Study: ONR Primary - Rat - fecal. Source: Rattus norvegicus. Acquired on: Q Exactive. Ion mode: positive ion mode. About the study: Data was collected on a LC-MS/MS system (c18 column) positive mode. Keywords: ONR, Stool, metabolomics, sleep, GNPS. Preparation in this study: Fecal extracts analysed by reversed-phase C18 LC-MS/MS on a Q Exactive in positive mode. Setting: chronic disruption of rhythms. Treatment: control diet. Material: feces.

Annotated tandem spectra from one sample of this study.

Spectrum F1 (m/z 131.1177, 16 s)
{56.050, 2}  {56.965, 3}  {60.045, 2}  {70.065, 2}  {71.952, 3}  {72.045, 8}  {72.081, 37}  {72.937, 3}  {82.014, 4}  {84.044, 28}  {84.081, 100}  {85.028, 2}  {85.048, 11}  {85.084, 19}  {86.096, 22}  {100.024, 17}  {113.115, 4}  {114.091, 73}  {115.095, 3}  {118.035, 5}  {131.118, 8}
Ion C6H15N2O+, likely [M+H]+ of C6H14N2O; structure open.
Chance of each structure for C6H14N2O [M+H]+: N-acetylputrescine, CC(=O)NCCCCN 37%; NCCCCNCC=O (in silico) 6%; none of these 57%
Assigned peaks: m/z 72.045 C3H6NO+ (loss of C3H9N); m/z 72.081 C4H10N+ (loss of C2H5NO); m/z 84.081 C5H10N+ (loss of CH5NO); m/z 86.096 C5H12N+ (loss of CH3NO); m/z 114.091 C6H12NO+ (loss of NH3); m/z 131.118 C6H15N2O+ (precursor)

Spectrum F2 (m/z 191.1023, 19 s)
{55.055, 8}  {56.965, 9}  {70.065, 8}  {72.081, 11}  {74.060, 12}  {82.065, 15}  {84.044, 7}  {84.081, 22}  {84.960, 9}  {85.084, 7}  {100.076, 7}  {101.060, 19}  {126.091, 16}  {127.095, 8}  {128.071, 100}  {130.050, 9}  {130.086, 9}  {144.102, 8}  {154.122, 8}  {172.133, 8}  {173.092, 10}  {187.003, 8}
Ion C7H15N2O4+, likely [M+H]+ of C7H14N2O4; structure open. Class: Carboxylic acids and derivatives.
Chance of each structure for C7H14N2O4 [M+H]+: 2,6-diaminopimelic acid, NC(CCCC(N)C(=O)O)C(=O)O 28%; none of these 72%
Assigned peaks: m/z 55.055 C4H7+; m/z 70.065 C4H8N+; m/z 72.081 C4H10N+; m/z 74.060 C3H8NO+; m/z 82.065 C5H8N+; m/z 84.044 C4H6NO+; m/z 84.081 C5H10N+; m/z 100.076 C5H10NO+ (loss of C2H5NO3); m/z 101.060 C5H9O2+ (loss of C2H6N2O2); m/z 128.071 C6H10NO2+ (loss of CH5NO2); m/z 130.050 C5H8NO3+ (loss of C2H7NO); m/z 130.086 C6H12NO2+ (loss of CH3NO2); m/z 173.092 C7H13N2O3+ (loss of H2O)

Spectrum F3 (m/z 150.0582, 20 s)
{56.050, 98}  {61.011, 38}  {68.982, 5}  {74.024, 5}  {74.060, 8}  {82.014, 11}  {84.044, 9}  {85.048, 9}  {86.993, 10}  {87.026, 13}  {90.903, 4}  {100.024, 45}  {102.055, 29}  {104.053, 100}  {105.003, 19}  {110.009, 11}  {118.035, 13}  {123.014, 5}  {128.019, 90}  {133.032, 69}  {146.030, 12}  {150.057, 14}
Best structure, with high confidence: Methionine, CSCCC(N)C(=O)O (C5H11NO2S, [M+H]+). Class: Carboxylic acids and derivatives.
Chance of each structure for C5H11NO2S [M+H]+: Methionine, CSCCC(N)C(=O)O 96%; none of these 4%
Assigned peaks: m/z 56.050 C3H6N+ (loss of C2H6O2S); m/z 61.011 C2H5S+ (loss of C3H7NO2); m/z 74.024 C2H4NO2+ (loss of C3H8S); m/z 74.060 C3H8NO+ (loss of C2H4OS); m/z 84.044 C4H6NO+ (loss of CH6OS); m/z 87.026 C4H7S+ (loss of CH5NO2); m/z 102.055 C4H8NO2+ (loss of CH4S); m/z 104.053 C4H10NS+ (loss of CH2O2); m/z 133.032 C5H9O2S+ (loss of NH3); m/z 150.057 C5H12NO2S+ (precursor)
